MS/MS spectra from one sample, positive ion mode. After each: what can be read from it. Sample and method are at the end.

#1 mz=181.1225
Big peaks [50-100%]: m/z 181.122 [precursor]
Small peaks [0-15%]: m/z 121.064 [C8H9O+ loss of C3H8O], 121.101 [C9H13+ loss of C2H4O2], 135.080 [C9H11O+ loss of C2H6O], 135.116 [C10H15+ loss of CH2O2], 139.075 [C8H11O2+ loss of C3H6], 153.054, 153.091 [C9H13O2+ loss of C2H4], 163.075, 163.111 [C11H15O+ loss of H2O]
-> Ion formula C11H17O2+; adduct and structure open. Estimated probability 1.00. tR 0.2 min.

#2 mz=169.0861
Big peaks [50-100%]: m/z 169.085 [precursor]
Mid-size peaks [15-50%]: m/z 123.080 [C8H11O+ loss of CH2O2]
Small peaks [0-15%]: m/z 76.067, 95.084 [C7H11+ loss of C2H2O3], 109.028 [C6H5O2+ loss of C3H8O], 109.064 [C7H9O+ loss of C2H4O2], 127.038 [C6H7O3+ loss of C3H6], 127.074 [C7H11O2+ loss of C2H2O], 141.053 [C7H9O3+ loss of C2H4], 151.074 [C9H11O2+ loss of H2O]
-> Ion formula C9H13O3+; adduct and structure open. Estimated probability 0.99. tR 0.5 min.
Candidates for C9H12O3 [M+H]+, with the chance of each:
- Salinilactone E, CC(C)C(=O)C12CC1COC2=O: 0.05
- 3-acetyl-4-ethenyl-5-methyloxolan-2-one, C=CC1C(C)OC(=O)C1C(C)=O: 0.04
- 5,5-dimethyl-2-oxabicyclo[2.2.2]octane-3,6-dione, CC1(C)C(=O)C2CCC1C(=O)O2: 0.04
- other: 0.87

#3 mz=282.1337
Big peaks [50-100%]: m/z 282.132 [precursor]
Mid-size peaks [15-50%]: m/z 236.127 [C13H18NO3+ loss of CH2O2]
Small peaks [0-15%]: m/z 151.075 [C9H11O2+ loss of C5H9NO3], 178.086 [C10H12NO2+ loss of C4H8O3], 191.106 [C12H15O2+ loss of C2H5NO3], 194.117 [C11H16NO2+ loss of C3H4O3], 222.111 [C12H16NO3+ loss of C2H4O2], 224.091 [C11H14NO4+ loss of C3H6O], 240.122 [C12H18NO4+ loss of C2H2O], 264.119
-> C14H20NO5+; most likely C14H19NO5 as [M+H]+. No structure assigned. Class: Carboxylic acids and derivatives. Estimated probability 0.97. tR 0.7 min.

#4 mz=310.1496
Big peaks [50-100%]: m/z 148.096 [C6H14NO3+ loss of C6H10O5], 158.081 [C7H12NO3+ loss of C5H12O5], 218.102 [C9H16NO5+ loss of C3H8O3]
Mid-size peaks [15-50%]: m/z 103.038 [C4H7O3+], 130.086 [C6H12NO2+ loss of C6H12O6], 144.065 [C6H10NO3+ loss of C6H14O5]
Small peaks [0-15%]: m/z 74.060 [C3H8NO+], 98.059, 116.070
-> Ion formula C12H24NO8+; adduct and structure open. Estimated probability 0.97. tR 0.9 min.

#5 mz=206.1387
Big peaks [50-100%]: m/z 86.096 [C5H12N+ loss of C4H8O4]
Small peaks [0-15%]: m/z 103.038 [C4H7O3+ loss of C5H13NO], 188.128 [C9H18NO3+ loss of H2O], 206.136 [precursor]
-> Ion formula C9H20NO4+; adduct and structure open. Class: Carboxylic acids and derivatives. Estimated probability 1.00. tR 1.0 min.

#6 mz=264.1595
Big peaks [50-100%]: m/z 264.158 [precursor]
Mid-size peaks [15-50%]: m/z 144.065 [C6H10NO3+ loss of C9H12]
Small peaks [0-15%]: m/z 103.039, 134.081, 190.070, 246.076, 246.111, 246.149
-> Ion formula C15H22NO3+; adduct and structure open. Estimated probability 0.94. tR 1.1 min.

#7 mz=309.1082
Big peaks [50-100%]: m/z 309.107 [precursor]
Mid-size peaks [15-50%]: m/z 291.096 [C14H15N2O5+ loss of H2O]
Small peaks [0-15%]: m/z 247.106 [C13H15N2O3+ loss of CH2O3], 249.085 [C12H13N2O4+ loss of C2H4O2], 263.103, 263.138, 265.117 [C13H17N2O4+ loss of CO2], 273.086 [C14H13N2O4+ loss of 2 H2O], 291.132, 292.080 [C14H14NO6+ loss of NH3]
-> Ion formula C14H17N2O6+; adduct and structure open. Estimated probability 1.00. tR 1.1 min.
Candidates, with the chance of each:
- Indicaxanthin, O=C([O-])C1=CC(=CC=[N+]2CCCC2C(=O)O)CC(C(=O)O)N1 as [M+H]+: 0.21
- O=C(O)C1=NC(C(=O)O)CC(C=CNC(CCCO)C(=O)O)=C1 as [M+H-H2O]+: 0.04
- other: 0.75

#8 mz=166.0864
Big peaks [50-100%]: m/z 120.080 [C8H10N+ phenylalanine immonium]
Mid-size peaks [15-50%]: m/z 166.086 [precursor]
Small peaks [0-15%]: m/z 131.049 [C9H7O+ loss of H2O + NH3], 149.059
-> Best structure, with high confidence: Phenylalanine, NC(Cc1ccccc1)C(=O)O (C9H11NO2, [M+H]+). Estimated probability 0.93. tR 1.2 min.
Candidates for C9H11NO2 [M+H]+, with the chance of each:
- Phenylalanine, NC(Cc1ccccc1)C(=O)O: 0.93
- other: 0.07

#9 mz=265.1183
Big peaks [50-100%]: m/z 265.118 [precursor]
Small peaks [0-15%]: m/z 219.113, 221.093, 221.129, 229.097 [C13H13N2O2+ loss of 2 H2O], 237.089, 237.122 [C12H17N2O3+ loss of CO], 247.074, 247.108 [C13H15N2O3+ loss of H2O], 248.090 [C13H14NO4+ loss of NH3]
-> Ion formula C13H17N2O4+; adduct and structure open. Another ion of the same compound would help confirm this. Estimated probability 0.93. tR 1.3 min.

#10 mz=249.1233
Big peaks [50-100%]: m/z 249.123 [precursor]
Mid-size peaks [15-50%]: m/z 187.122 [C12H15N2+ loss of CH2O3]
Small peaks [0-15%]: m/z 72.080 [C4H10N+ loss of C9H7NO3], 158.096 [C11H12N+ loss of C2H5NO3], 189.090 [C12H13O2+ loss of CH4N2O], 202.085 [C12H12NO2+ loss of CH5NO], 205.132 [C12H17N2O+ loss of CO2], 231.075, 231.113 [C13H15N2O2+ loss of H2O], 231.173
-> Ion formula C13H17N2O3+; adduct and structure open. Estimated probability 1.00. tR 1.4 min.

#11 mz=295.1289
Big peaks [50-100%]: m/z 295.128 [precursor]
Mid-size peaks [15-50%]: m/z 277.117 [C14H17N2O4+ loss of H2O]
Small peaks [0-15%]: m/z 120.080 [C8H10N+ loss of C6H9NO5], 127.038 [C6H7O3+ loss of C8H12N2O2], 233.128 [C13H17N2O2+ loss of CH2O3], 249.089, 249.122 [C13H17N2O3+ loss of CH2O2], 251.139 [C13H19N2O3+ loss of CO2], 277.083, 278.098
-> Ion formula C14H19N2O5+; adduct and structure open. Estimated probability 0.95. tR 1.5 min.

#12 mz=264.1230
Big peaks [50-100%]: m/z 264.122 [precursor]
Small peaks [0-15%]: m/z 85.028 [C4H5O2+ loss of C10H13NO2], 196.096 [C10H14NO3+ loss of C4H4O], 204.102, 218.081 [C12H12NO3+ loss of C2H6O], 218.117 [C13H16NO2+ loss of CH2O2], 236.091 [C12H14NO4+ loss of C2H4], 246.076, 246.111 [C14H16NO3+ loss of H2O], 246.149
-> C14H18NO4+; most likely C14H17NO4 as [M+H]+. No structure assigned. Estimated probability 0.71. tR 1.6 min.

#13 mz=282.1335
Big peaks [50-100%]: m/z 282.133 [precursor]
Mid-size peaks [15-50%]: m/z 236.127 [C13H18NO3+ loss of CH2O2]
Small peaks [0-15%]: m/z 149.096 [C10H13O+ loss of C4H7NO4], 151.075 [C9H11O2+ loss of C5H9NO3], 178.086 [C10H12NO2+ loss of C4H8O3], 191.106 [C12H15O2+ loss of C2H5NO3], 194.117 [C11H16NO2+ loss of C3H4O3], 224.091 [C11H14NO4+ loss of C3H6O], 240.122 [C12H18NO4+ loss of C2H2O], 264.121 [C14H18NO4+ loss of H2O]
-> C14H20NO5+; most likely C14H19NO5 as [M+H]+. No structure assigned. Estimated probability 0.94. tR 1.7 min.
Candidates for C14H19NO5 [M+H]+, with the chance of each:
- CC(=O)C=CC=C(C)C1CNC(C(=O)O)C1CC(=O)O (in silico): 0.22
- other: 0.78

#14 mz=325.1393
Big peaks [50-100%]: m/z 325.140 [precursor]
Mid-size peaks [15-50%]: m/z 307.129 [C15H19N2O5+ loss of H2O]
Small peaks [0-15%]: m/z 263.135, 279.099, 279.133 [C14H19N2O4+ loss of CH2O2], 280.115, 289.117 [C15H17N2O4+ loss of 2 H2O], 293.113 [C14H17N2O5+ loss of CH4O], 307.092, 308.111 [C15H18NO6+ loss of NH3]
-> C15H21N2O6+; most likely C15H20N2O6 as [M+H]+. No structure assigned. Estimated probability 0.78. tR 1.7 min.

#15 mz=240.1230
Big peaks [50-100%]: m/z 120.080 [C8H10N+ loss of C4H8O4]
Small peaks [0-15%]: m/z 103.038 [C4H7O3+ loss of C8H11NO], 166.086, 222.075, 222.111 [C12H16NO3+ loss of H2O]
-> Ion formula C12H18NO4+; adduct and structure open. Estimated probability 0.99. tR 1.8 min.

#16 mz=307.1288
Big peaks [50-100%]: m/z 307.129 [precursor]
Small peaks [0-15%]: m/z 187.144, 245.128 [C14H17N2O2+ loss of CH2O3], 261.124, 263.137 [C14H19N2O3+ loss of CO2], 275.102 [C14H15N2O4+ loss of CH4O], 279.134 [C14H19N2O4+ loss of CO], 289.082, 289.118 [C15H17N2O4+ loss of H2O], 290.100 [C15H16NO5+ loss of NH3]
-> Ion formula C15H19N2O5+; adduct and structure open. Estimated probability 0.99. tR 1.8 min.

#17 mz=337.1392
Big peaks [50-100%]: m/z 337.138 [precursor]
Mid-size peaks [15-50%]: m/z 319.128 [C16H19N2O5+ loss of H2O]
Small peaks [0-15%]: m/z 275.138 [C15H19N2O3+ loss of CH2O3], 291.096 [C14H15N2O5+ loss of C2H6O], 291.133 [C15H19N2O4+ loss of CH2O2], 293.148 [C15H21N2O4+ loss of CO2], 301.117 [C16H17N2O4+ loss of 2 H2O], 305.113 [C15H17N2O5+ loss of CH4O], 319.091, 320.111 [C16H18NO6+ loss of NH3]
-> Best ion formula, uncertain: C16H21N2O6+. Estimated probability 0.85. tR 1.9 min.

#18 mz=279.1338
Big peaks [50-100%]: m/z 279.134 [precursor]
Small peaks [0-15%]: m/z 233.095, 233.129, 235.107 [C12H15N2O3+ loss of C2H4O], 235.143 [C13H19N2O2+ loss of CO2], 247.107 [C13H15N2O3+ loss of CH4O], 251.104, 261.088, 261.123 [C14H17N2O3+ loss of H2O], 262.106 [C14H16NO4+ loss of NH3]
-> Ion formula C14H19N2O4+; adduct and structure open. Estimated probability 0.99. tR 2.0 min.

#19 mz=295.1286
Big peaks [50-100%]: m/z 295.129 [precursor]
Mid-size peaks [15-50%]: m/z 277.117 [C14H17N2O4+ loss of H2O]
Small peaks [0-15%]: m/z 231.113 [C13H15N2O2+ loss of CH2O2 + H2O], 233.128 [C13H17N2O2+ loss of CH2O3], 249.123 [C13H17N2O3+ loss of CH2O2], 259.107 [C14H15N2O3+ loss of 2 H2O], 263.102 [C13H15N2O4+ loss of CH4O], 277.083, 277.154, 278.101 [C14H16NO5+ loss of NH3]
-> Ion formula C14H19N2O5+; adduct and structure open. Estimated probability 1.00. tR 2.0 min.

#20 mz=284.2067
Big peaks [50-100%]: m/z 133.085 [C6H13O3+ loss of C6H17NO3], 239.148 [C10H23O6+ loss of C2H7N]
Mid-size peaks [15-50%]: m/z 89.059 [C4H9O2+ loss of C8H21NO4]
Small peaks [0-15%]: m/z 151.096 [C6H15O4+ loss of C6H15NO2], 177.112, 195.122 [C8H19O5+ loss of C4H11NO], 238.107, 266.064, 266.101, 266.173
-> C12H30NO6+; most likely C12H26O6 as [M+NH4]+. No structure assigned. Estimated probability 0.90. tR 2.1 min.
Candidates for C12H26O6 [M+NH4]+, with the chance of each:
- 3,6,9,12,15-Pentaoxaheptadecan-1-ol, CCOCCOCCOCCOCCOCCO: 0.51
- other: 0.49

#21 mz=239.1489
Big peaks [50-100%]: m/z 89.059 [C4H9O2+ loss of C6H14O4], 133.085 [C6H13O3+ loss of C4H10O3]
Small peaks [0-15%]: m/z 107.070 [C4H11O3+ loss of C6H12O3], 130.086, 151.096 [C6H15O4+ loss of C4H8O2], 177.112 [C8H17O4+ loss of C2H6O2], 195.123 [C8H19O5+ loss of C2H4O]
-> Ion formula C10H23O6+; adduct and structure open. May be an in-source fragment. Estimated probability 1.00. tR 2.1 min.

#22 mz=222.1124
Big peaks [50-100%]: m/z 222.112 [precursor]
Mid-size peaks [15-50%]: m/z 176.106 [C11H14NO+ loss of CH2O2], 204.101 [C12H14NO2+ loss of H2O]
Small peaks [0-15%]: m/z 176.068, 178.086, 190.085, 194.081 [C10H12NO3+ loss of C2H4], 194.117, 204.066, 204.136
-> C12H16NO3+; most likely C12H15NO3 as [M+H]+. No structure assigned. Estimated probability 0.92. tR 2.2 min.

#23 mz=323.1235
Big peaks [50-100%]: m/z 323.122 [precursor]
Mid-size peaks [15-50%]: m/z 305.112 [C15H17N2O5+ loss of H2O]
Small peaks [0-15%]: m/z 261.123 [C14H17N2O3+ loss of CH2O3], 263.103 [C13H15N2O4+ loss of C2H4O2], 277.117 [C14H17N2O4+ loss of CH2O2], 287.101 [C15H15N2O4+ loss of 2 H2O], 291.096 [C14H15N2O5+ loss of CH4O], 291.132, 305.148, 306.096 [C15H16NO6+ loss of NH3]
-> Ion formula C15H19N2O6+; adduct and structure open. Estimated probability 0.94. tR 2.3 min.

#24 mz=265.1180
Big peaks [50-100%]: m/z 265.118 [precursor]
Mid-size peaks [15-50%]: m/z 247.107 [C13H15N2O3+ loss of H2O]
Small peaks [0-15%]: m/z 219.114, 220.097, 221.127, 229.097 [C13H13N2O2+ loss of 2 H2O], 233.092, 237.124, 247.142, 248.091 [C13H14NO4+ loss of NH3]
-> Ion formula C13H17N2O4+; adduct and structure open. Estimated probability 1.00. tR 2.3 min.

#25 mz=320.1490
Big peaks [50-100%]: m/z 320.148 [precursor]
Mid-size peaks [15-50%]: m/z 230.153 [C15H20NO+ loss of C2H2O4]
Small peaks [0-15%]: m/z 168.102 [C9H14NO2+ loss of C8H8O3], 246.148 [C15H20NO2+ loss of C2H2O3], 258.148 [C16H20NO2+ loss of CH2O3], 274.104, 276.158 [C16H22NO3+ loss of CO2], 292.115, 302.113 [C17H18O5+•], 302.141
-> Ion formula C17H22NO5+; adduct and structure open. Estimated probability 0.98. tR 2.4 min.

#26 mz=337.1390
Big peaks [50-100%]: m/z 337.137 [precursor]
Small peaks [0-15%]: m/z 275.139 [C15H19N2O3+ loss of CH2O3], 291.132 [C15H19N2O4+ loss of CH2O2], 293.150 [C15H21N2O4+ loss of CO2], 301.118 [C16H17N2O4+ loss of 2 H2O], 305.112 [C15H17N2O5+ loss of CH4O], 319.090, 319.127 [C16H19N2O5+ loss of H2O], 319.163, 320.110
-> Best ion formula, uncertain: C16H21N2O6+. Estimated probability 0.81. tR 2.5 min.

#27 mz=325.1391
Big peaks [50-100%]: m/z 325.140 [precursor]
Mid-size peaks [15-50%]: m/z 307.129 [C15H19N2O5+ loss of H2O]
Small peaks [0-15%]: m/z 261.123 [C14H17N2O3+ loss of CH2O2 + H2O], 265.118 [C13H17N2O4+ loss of C2H4O2], 279.134 [C14H19N2O4+ loss of CH2O2], 280.117 [C14H18NO5+ loss of CH3NO], 293.113 [C14H17N2O5+ loss of CH4O], 307.094, 307.169, 308.110
-> C15H21N2O6+; most likely C15H20N2O6 as [M+H]+. No structure assigned. Estimated probability 0.79. tR 2.5 min.

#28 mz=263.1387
Big peaks [50-100%]: m/z 263.138 [precursor]
Mid-size peaks [15-50%]: m/z 231.112 [C13H15N2O2+ loss of CH4O], 245.128 [C14H17N2O2+ loss of H2O]
Small peaks [0-15%]: m/z 70.065 [C4H8N+ loss of C10H11NO3], 158.096 [C11H12N+ loss of C3H7NO3], 185.107 [C12H13N2+ loss of C2H6O3], 201.102 [C12H13N2O+ loss of C2H6O2], 213.102 [C13H13N2O+ loss of CH6O2], 216.101 [C13H14NO2+ loss of CH5NO], 245.095
-> Ion formula C14H19N2O3+; adduct and structure open. Estimated probability 0.99. tR 2.5 min.

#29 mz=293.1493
Big peaks [50-100%]: m/z 293.149 [precursor]
Small peaks [0-15%]: m/z 231.148 [C14H19N2O+ loss of CH2O3], 247.111, 247.144, 249.159 [C14H21N2O2+ loss of CO2], 261.121 [C14H17N2O3+ loss of CH4O], 265.119, 275.102, 275.138 [C15H19N2O3+ loss of H2O], 276.123 [C15H18NO4+ loss of NH3]
-> Ion formula C15H21N2O4+; adduct and structure open. Estimated probability 0.99. tR 2.5 min.

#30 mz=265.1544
Big peaks [50-100%]: m/z 265.154 [precursor]
Mid-size peaks [15-50%]: m/z 247.143 [C14H19N2O2+ loss of H2O]
Small peaks [0-15%]: m/z 72.080 [C4H10N+ loss of C10H11NO3], 120.080 [C8H10N+ loss of C6H11NO3], 219.115, 219.150, 229.133 [C14H17N2O+ loss of 2 H2O], 233.128, 237.123 [C12H17N2O3+ loss of C2H4], 247.109
-> Ion formula C14H21N2O3+; adduct and structure open. Estimated probability 1.00. tR 2.6 min.
Candidates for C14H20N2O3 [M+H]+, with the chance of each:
- CC(C)C(NC(=O)CNCc1ccccc1)C(=O)O: 0.05
- Phenylalanylvaline, CC(C)C(NC(=O)C(N)Cc1ccccc1)C(=O)O: 0.04
- Valylphenylalanine, CC(C)C(N)C(=O)NC(Cc1ccccc1)C(=O)O: 0.04
- other: 0.87

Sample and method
Source given for the study: environmental samples
Acquired on: LTQ Orbitrap Elite
Material: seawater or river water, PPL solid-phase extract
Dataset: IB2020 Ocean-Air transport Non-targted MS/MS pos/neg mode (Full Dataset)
